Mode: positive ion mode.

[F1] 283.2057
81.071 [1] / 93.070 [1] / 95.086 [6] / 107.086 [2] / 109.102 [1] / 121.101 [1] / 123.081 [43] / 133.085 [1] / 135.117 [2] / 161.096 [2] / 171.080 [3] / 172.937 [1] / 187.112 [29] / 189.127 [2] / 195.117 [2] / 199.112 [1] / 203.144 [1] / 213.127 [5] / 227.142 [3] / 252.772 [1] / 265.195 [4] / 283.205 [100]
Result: Ion formula C20H27O+; adduct and structure open. tR 657 s.
Assigned peaks: 283.205 C20H27O+ precursor; 213.127 C15H17O+ (C5H10 lost); 187.112 C13H15O+ (C7H12 lost); 171.080 C12H11O+; 161.096 C11H13O+; 123.081 C8H11O+; 107.086 C8H11+; 95.086 C7H11+

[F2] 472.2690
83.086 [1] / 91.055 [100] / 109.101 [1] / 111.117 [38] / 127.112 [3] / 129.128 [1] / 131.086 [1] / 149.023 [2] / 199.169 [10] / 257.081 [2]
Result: Ion formula C27H38NO6+; adduct and structure open. Likely class: Benzene and substituted derivatives. tR 658 s.
Assigned peaks: 199.169 C12H23O2+; 111.117 C8H15+; 91.055 C7H7+

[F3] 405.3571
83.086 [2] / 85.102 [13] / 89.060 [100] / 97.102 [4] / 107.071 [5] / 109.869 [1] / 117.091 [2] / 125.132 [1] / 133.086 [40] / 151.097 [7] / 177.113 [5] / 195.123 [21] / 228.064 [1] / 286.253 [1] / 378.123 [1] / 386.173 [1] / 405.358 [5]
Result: Ion formula C23H49O5+; adduct and structure open. Likely class: Organooxygen compounds. tR 694 s.
Assigned peaks: 405.358 C23H49O5+ precursor; 195.123 C8H19O5+; 151.097 C6H15O4+; 107.071 C4H11O3+; 97.102 C7H13+; 85.102 C6H13+

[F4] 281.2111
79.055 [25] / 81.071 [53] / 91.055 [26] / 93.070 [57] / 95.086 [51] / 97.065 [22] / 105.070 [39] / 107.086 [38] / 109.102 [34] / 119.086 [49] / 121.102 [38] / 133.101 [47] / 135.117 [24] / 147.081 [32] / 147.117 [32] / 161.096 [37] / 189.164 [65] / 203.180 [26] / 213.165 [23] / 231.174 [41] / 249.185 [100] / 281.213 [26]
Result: Ion formula C17H29O3+; adduct and structure open. tR 642 s.
Assigned peaks: 281.213 C17H29O3+ precursor; 249.185 C16H25O2+ (CH4O lost); 213.165 C16H21+ (CH8O3 lost); 203.180 C15H23+ (C2H6O3 lost); 189.164 C14H21+ (C3H8O3 lost); 147.117 C11H15+; 147.081 C10H11O+; 135.117 C10H15+; 133.101 C10H13+; 121.102 C9H13+; 119.086 C9H11+; 109.102 C8H13+; 107.086 C8H11+; 105.070 C8H9+; 97.065 C6H9O+; 95.086 C7H11+; 93.070 C7H9+; 91.055 C7H7+; 81.071 C6H9+; 79.055 C6H7+

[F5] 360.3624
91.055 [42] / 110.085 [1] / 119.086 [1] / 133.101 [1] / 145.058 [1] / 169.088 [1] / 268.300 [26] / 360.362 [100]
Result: Ion formula C25H46N+; adduct and structure open. Likely class: Benzene and substituted derivatives. tR 656 s.
Assigned peaks: 360.362 C25H46N+ precursor; 268.300 C18H38N+ (C7H8 lost); 91.055 C7H7+

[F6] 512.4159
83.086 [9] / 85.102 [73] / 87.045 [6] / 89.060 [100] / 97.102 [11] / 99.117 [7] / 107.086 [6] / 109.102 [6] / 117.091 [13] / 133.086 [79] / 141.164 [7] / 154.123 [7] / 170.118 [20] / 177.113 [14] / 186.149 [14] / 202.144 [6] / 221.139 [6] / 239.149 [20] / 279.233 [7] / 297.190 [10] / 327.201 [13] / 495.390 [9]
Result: Ion formula C26H58NO8+; adduct and structure open. Likely class: Organooxygen compounds. tR 647 s.
Assigned peaks: 495.390 C26H55O8+ (NH3 lost); 279.233 C18H31O2+; 239.149 C10H23O6+; 221.139 C10H21O5+; 202.144 C10H20NO3+; 186.149 C10H20NO2+; 177.113 C8H17O4+; 170.118 C9H16NO2+; 154.123 C9H16NO+; 141.164 C10H21+; 133.086 C6H13O3+; 117.091 C6H13O2+; 109.102 C8H13+; 107.086 C8H11+; 99.117 C7H15+; 97.102 C7H13+; 89.060 C4H9O2+; 87.045 C4H7O2+; 85.102 C6H13+; 83.086 C6H11+

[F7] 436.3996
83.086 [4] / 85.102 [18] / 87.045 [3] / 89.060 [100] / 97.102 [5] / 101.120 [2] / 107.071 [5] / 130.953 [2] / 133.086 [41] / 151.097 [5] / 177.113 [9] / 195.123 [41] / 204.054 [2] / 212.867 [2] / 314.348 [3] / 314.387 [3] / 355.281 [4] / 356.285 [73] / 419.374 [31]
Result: Likely formula C24H50O5 ([M+NH4]+, ion C24H54NO5+). Likely class: Organooxygen compounds. tR 710 s.
Possible structures for C24H50O5 [M+NH4]+ (probability): 2-[2-[2-(2-hexadecoxyethoxy)ethoxy]ethoxy]ethanol, CCCCCCCCCCCCCCCCOCCOCCOCCOCCO: 0.45; something else: 0.55
Assigned peaks: 419.374 C24H51O5+ (NH3 lost); 195.123 C8H19O5+; 151.097 C6H15O4+; 107.071 C4H11O3+; 97.102 C7H13+; 85.102 C6H13+

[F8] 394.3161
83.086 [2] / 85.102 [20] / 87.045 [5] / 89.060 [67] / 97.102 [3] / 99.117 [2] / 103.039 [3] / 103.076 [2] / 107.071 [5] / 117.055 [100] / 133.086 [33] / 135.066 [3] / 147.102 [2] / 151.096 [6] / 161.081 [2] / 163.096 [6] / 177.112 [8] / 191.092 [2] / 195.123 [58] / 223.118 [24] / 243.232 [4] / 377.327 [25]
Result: Likely formula C20H40O6 ([M+NH4]+, ion C20H44NO6+). Likely class: Carboxylic acids and derivatives. tR 658 s.
Possible structures for C20H40O6 [M+NH4]+ (probability): CCCCCCCCCCCOCCOCCOCCOCC(=O)OC (in silico): 0.12; something else: 0.88
Assigned peaks: 223.118 C9H19O6+; 195.123 C8H19O5+; 177.112 C8H17O4+; 163.096 C7H15O4+; 151.096 C6H15O4+; 133.086 C6H13O3+; 117.055 C5H9O3+; 107.071 C4H11O3+; 89.060 C4H9O2+; 87.045 C4H7O2+; 85.102 C6H13+

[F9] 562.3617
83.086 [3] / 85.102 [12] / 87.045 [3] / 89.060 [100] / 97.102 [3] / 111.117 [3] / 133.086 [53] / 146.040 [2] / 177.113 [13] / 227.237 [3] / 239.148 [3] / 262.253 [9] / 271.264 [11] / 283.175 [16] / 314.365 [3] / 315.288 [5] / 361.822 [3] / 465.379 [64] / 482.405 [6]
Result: Likely formula C25H52O10S ([M+NH4]+, ion C25H56NO10S+). Likely class: Organic sulfuric acids and derivatives. tR 722 s.
Possible structures for C25H52O10S [M+NH4]+ (probability): CCCCCCCCCCCCCOCCOCCOCCOCCOCCOCCOS(=O)(=O)O: 0.47; something else: 0.53
Assigned peaks: 465.379 C25H53O7+ (H3NO3S lost); 271.264 C17H35O2+; 262.253 C18H32N+; 177.113 C8H17O4+; 133.086 C6H13O3+; 89.060 C4H9O2+; 85.102 C6H13+

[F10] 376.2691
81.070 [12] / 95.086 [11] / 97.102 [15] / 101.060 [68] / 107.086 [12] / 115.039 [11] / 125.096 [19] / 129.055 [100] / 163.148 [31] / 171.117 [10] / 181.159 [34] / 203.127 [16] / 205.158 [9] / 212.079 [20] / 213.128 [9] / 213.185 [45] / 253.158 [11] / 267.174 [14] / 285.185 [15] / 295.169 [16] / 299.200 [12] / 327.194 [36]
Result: Likely formula C19H34O6 ([M+NH4]+, ion C19H38NO6+). tR 640 s.
Assigned peaks: 213.185 C13H25O2+; 181.159 C12H21O+; 171.117 C13H15+; 163.148 C12H19+; 129.055 C6H9O3+; 125.096 C8H13O+; 115.039 C5H7O3+; 107.086 C8H11+; 101.060 C5H9O2+; 97.102 C7H13+; 95.086 C7H11+; 81.070 C6H9+

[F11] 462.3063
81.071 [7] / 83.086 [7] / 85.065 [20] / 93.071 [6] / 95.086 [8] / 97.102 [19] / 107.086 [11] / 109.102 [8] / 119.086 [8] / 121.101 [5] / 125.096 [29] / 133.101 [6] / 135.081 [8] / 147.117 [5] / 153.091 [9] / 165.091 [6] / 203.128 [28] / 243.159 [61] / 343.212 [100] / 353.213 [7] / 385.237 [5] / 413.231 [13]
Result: Likely formula C23H40O8 ([M+NH4]+, ion C23H44NO8+). Likely class: Glycerolipids. tR 647 s.
Assigned peaks: 343.212 C18H31O6+; 243.159 C13H23O4+; 203.128 C10H19O4+; 165.091 C10H13O2+; 153.091 C9H13O2+; 147.117 C11H15+; 135.081 C9H11O+; 133.101 C10H13+; 125.096 C8H13O+; 121.101 C9H13+; 119.086 C9H11+; 109.102 C8H13+; 107.086 C8H11+; 97.102 C7H13+; 95.086 C7H11+; 93.071 C7H9+; 85.065 C5H9O+; 83.086 C6H11+; 81.071 C6H9+

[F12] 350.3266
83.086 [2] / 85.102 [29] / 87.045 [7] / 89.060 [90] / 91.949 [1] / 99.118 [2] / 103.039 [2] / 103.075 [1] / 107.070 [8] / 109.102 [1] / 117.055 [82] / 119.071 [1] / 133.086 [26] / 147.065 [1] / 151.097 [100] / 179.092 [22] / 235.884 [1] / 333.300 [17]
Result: Likely formula C19H40O4 ([M+NH4]+, ion C19H44NO4+). Likely class: Organooxygen compounds. tR 657 s.
Possible structures for C19H40O4 [M+NH4]+ (probability): 2-[2-(2-tridecoxyethoxy)ethoxy]ethanol, CCCCCCCCCCCCCOCCOCCOCCO: 0.48; something else: 0.52
Assigned peaks: 333.300 C19H41O4+ (NH3 lost); 151.097 C6H15O4+; 117.055 C5H9O3+; 107.070 C4H11O3+; 87.045 C4H7O2+; 85.102 C6H13+

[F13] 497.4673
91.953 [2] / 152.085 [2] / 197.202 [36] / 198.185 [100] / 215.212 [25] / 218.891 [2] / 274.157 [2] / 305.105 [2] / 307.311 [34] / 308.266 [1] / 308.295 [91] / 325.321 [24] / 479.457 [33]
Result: Likely formula C30H60N2O3 ([M+H]+, ion C30H61N2O3+). Likely class: Fatty Acyls. tR 687 s.
Possible structures for C30H60N2O3 [M+H]+ (probability): N-[2-(decanoylamino)ethyl]-12-hydroxyoctadecanamide, CCCCCCCCCC(=O)NCCNC(=O)CCCCCCCCCCC(O)CCCCCC: 0.48; something else: 0.52
Assigned peaks: 479.457 C30H59N2O2+ (H2O lost); 325.321 C20H41N2O+; 307.311 C20H39N2+; 215.212 C12H27N2O+; 198.185 C12H24NO+; 197.202 C12H25N2+

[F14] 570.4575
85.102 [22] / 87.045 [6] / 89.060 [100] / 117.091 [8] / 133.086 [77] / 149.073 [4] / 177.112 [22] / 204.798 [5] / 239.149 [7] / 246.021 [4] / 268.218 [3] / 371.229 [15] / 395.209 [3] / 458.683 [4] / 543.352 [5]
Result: Likely formula C29H60O9 ([M+NH4]+, ion C29H64NO9+). Likely class: Organooxygen compounds. tR 659 s.
Possible structures for C29H60O9 [M+NH4]+ (probability): CCCCCCCCCCCC(C)OCCOCCOCCOCCOCCOCCOCCOCCO: 0.26; CCCCCCCCCCCCCOCCOCCOCCOCCOCCOCCOCCOCCO: 0.14; CCCCCCCCCCC(CC)OCCOCCOCCOCCOCCOCCOCCOCCO (in silico): 0.04; CCCCCCC(CCCCCC)OCCOCCOCCOCCOCCOCCOCCOCCO (in silico): 0.03; something else: 0.53
Assigned peaks: 371.229 C16H35O9+; 239.149 C10H23O6+; 177.112 C8H17O4+; 133.086 C6H13O3+; 117.091 C6H13O2+; 89.060 C4H9O2+; 87.045 C4H7O2+; 85.102 C6H13+

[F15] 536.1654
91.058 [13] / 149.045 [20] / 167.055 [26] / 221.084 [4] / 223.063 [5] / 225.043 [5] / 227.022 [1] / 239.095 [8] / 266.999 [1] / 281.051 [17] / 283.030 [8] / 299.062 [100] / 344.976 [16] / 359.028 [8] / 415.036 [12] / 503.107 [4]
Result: No annotation. tR 696 s.

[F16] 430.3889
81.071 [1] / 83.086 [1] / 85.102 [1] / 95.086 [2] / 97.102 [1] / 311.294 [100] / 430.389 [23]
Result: Ion formula C25H52NO4+; adduct and structure open. Likely class: Fatty Acyls. tR 652 s.
Assigned peaks: 430.389 C25H52NO4+ precursor; 311.294 C20H39O2+

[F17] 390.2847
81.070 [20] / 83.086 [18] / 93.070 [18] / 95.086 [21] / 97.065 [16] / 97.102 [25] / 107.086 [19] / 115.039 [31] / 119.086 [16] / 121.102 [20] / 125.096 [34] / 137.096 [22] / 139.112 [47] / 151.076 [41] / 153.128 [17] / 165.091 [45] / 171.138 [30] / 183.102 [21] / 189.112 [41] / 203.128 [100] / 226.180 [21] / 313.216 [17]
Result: Ion formula C20H40NO6+; adduct and structure open. Likely class: Fatty Acyls. tR 651 s.
Assigned peaks: 226.180 C13H24NO2+; 203.128 C10H19O4+; 189.112 C9H17O4+; 183.102 C10H15O3+; 171.138 C10H19O2+; 165.091 C10H13O2+; 153.128 C10H17O+; 151.076 C9H11O2+; 139.112 C9H15O+; 137.096 C9H13O+; 125.096 C8H13O+; 121.102 C9H13+; 119.086 C9H11+; 115.039 C5H7O3+; 107.086 C8H11+; 97.102 C7H13+; 97.065 C6H9O+; 95.086 C7H11+; 93.070 C7H9+; 83.086 C6H11+; 81.070 C6H9+

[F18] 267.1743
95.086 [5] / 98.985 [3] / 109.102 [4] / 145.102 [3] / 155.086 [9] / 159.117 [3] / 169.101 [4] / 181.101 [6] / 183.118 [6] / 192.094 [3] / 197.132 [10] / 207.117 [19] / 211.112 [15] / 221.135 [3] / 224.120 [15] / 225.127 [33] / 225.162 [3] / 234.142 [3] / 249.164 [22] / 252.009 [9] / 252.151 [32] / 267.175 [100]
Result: Ion formula C19H23O+; adduct and structure open. tR 644 s.
Assigned peaks: 267.175 C19H23O+ precursor; 252.151 C18H20O+•; 249.164 C19H21+ (H2O lost); 225.127 C16H17O+ (C3H6 lost); 224.120 C16H16O+•; 211.112 C15H15O+ (C4H8 lost); 207.117 C16H15+ (C3H8O lost); 197.132 C15H17+ (C4H6O lost); 183.118 C14H15+ (C5H8O lost); 181.101 C14H13+ (C5H10O lost); 169.101 C13H13+ (C6H10O lost); 159.117 C12H15+; 155.086 C12H11+; 145.102 C11H13+; 109.102 C8H13+; 95.086 C7H11+

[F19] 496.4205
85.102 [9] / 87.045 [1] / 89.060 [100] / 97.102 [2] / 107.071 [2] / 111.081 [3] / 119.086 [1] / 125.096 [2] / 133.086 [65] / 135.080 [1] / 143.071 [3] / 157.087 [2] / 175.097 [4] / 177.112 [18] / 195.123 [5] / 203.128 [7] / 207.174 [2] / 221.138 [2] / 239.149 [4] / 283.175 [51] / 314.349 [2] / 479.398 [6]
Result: Likely formula C26H54O7 ([M+NH4]+, ion C26H58NO7+). Likely class: Organooxygen compounds. tR 674 s.
Possible structures for C26H54O7 [M+NH4]+ (probability): 3,6,9,12,15,18-Hexaoxadotriacontan-1-ol, CCCCCCCCCCCCCCOCCOCCOCCOCCOCCOCCO: 0.30; CCCCCCCCCCCCC(C)OCCOCCOCCOCCOCCOCCO (in silico): 0.07; something else: 0.63
Assigned peaks: 283.175 C12H27O7+; 239.149 C10H23O6+; 203.128 C10H19O4+; 195.123 C8H19O5+; 175.097 C8H15O4+; 85.102 C6H13+

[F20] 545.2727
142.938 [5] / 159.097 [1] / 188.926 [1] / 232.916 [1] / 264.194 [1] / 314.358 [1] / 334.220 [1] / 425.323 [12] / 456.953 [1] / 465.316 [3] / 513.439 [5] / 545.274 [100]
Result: No annotation. tR 719 s.

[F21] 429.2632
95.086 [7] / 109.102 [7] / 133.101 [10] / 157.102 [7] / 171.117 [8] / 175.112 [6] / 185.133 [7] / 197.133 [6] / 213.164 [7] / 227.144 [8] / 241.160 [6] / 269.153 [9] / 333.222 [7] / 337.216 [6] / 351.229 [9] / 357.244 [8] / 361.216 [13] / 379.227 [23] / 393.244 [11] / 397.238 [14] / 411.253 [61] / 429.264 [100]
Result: Ion formula C26H37O5+; adduct and structure open. tR 655 s.
Assigned peaks: 429.264 C26H37O5+ precursor; 411.253 C26H35O4+ (H2O lost); 397.238 C25H33O4+ (CH4O lost); 393.244 C26H33O3+ (2 H2O lost); 379.227 C25H31O3+ (CH6O2 lost); 357.244 C23H33O3+ (C3H4O2 lost); 337.216 C23H29O2+ (C3H8O3 lost); 333.222 C24H29O+ (C2H8O4 lost); 241.160 C17H21O+; 227.144 C16H19O+; 213.164 C16H21+; 197.133 C15H17+; 185.133 C14H17+; 175.112 C12H15O+; 171.117 C13H15+; 157.102 C12H13+; 133.101 C10H13+; 109.102 C8H13+; 95.086 C7H11+

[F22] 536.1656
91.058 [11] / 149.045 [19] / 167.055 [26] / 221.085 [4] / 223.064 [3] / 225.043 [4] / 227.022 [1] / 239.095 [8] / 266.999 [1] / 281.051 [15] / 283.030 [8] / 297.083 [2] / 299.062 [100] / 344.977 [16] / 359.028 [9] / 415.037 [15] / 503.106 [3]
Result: No annotation. tR 701 s.

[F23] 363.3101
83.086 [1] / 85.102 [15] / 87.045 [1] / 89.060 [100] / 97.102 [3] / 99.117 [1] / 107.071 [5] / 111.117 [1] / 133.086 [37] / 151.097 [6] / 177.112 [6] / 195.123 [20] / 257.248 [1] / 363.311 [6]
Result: Ion formula C20H43O5+; adduct and structure open. Likely class: Organooxygen compounds. tR 652 s.
Assigned peaks: 363.311 C20H43O5+ precursor; 195.123 C8H19O5+; 151.097 C6H15O4+; 107.071 C4H11O3+; 85.102 C6H13+

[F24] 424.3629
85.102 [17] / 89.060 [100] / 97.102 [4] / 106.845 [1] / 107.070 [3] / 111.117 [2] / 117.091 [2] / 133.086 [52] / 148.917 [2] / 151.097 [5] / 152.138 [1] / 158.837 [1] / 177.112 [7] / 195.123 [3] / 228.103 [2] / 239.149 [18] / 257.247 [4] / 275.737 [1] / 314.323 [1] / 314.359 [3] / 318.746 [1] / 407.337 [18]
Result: Laureth-5, CCCCCCCCCCCCOCCOCCOCCOCCOCCO or a close isomer (C22H46O6, [M+NH4]+). Likely class: Organooxygen compounds. tR 683 s.
Possible structures for C22H46O6 [M+NH4]+ (probability): Laureth-5, CCCCCCCCCCCCOCCOCCOCCOCCOCCO: 0.41; something else: 0.59
Assigned peaks: 407.337 C22H47O6+ (NH3 lost); 239.149 C10H23O6+; 151.097 C6H15O4+; 85.102 C6H13+

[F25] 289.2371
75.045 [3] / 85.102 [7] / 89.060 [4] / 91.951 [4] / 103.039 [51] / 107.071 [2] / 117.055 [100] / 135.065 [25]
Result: Likely formula C16H32O4 ([M+H]+, ion C16H33O4+). tR 661 s.
Assigned peaks: 135.065 C5H11O4+; 117.055 C5H9O3+; 103.039 C4H7O3+; 85.102 C6H13+

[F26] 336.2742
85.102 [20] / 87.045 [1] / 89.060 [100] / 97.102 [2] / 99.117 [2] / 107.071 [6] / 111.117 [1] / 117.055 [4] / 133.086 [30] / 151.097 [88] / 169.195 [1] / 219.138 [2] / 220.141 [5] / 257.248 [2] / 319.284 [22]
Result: Ion formula C17H38NO5+; adduct and structure open. Likely class: Carboxylic acids and derivatives. tR 648 s.
Assigned peaks: 151.097 C6H15O4+; 117.055 C5H9O3+; 107.071 C4H11O3+; 85.102 C6H13+

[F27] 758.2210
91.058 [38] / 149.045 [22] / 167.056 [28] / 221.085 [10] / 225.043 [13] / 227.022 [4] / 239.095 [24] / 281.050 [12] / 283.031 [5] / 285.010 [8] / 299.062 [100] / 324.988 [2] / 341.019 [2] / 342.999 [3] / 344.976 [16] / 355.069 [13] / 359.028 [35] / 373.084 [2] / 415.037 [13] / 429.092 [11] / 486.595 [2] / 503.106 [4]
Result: No confident match or formula. tR 719 s.

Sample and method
Source given for the study: environmental samples
Acquired on: Q Exactive
Setting: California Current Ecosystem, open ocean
Extract: solid-phase extraction, PPL cartridge
Material: seawater dissolved organic matter
Dataset: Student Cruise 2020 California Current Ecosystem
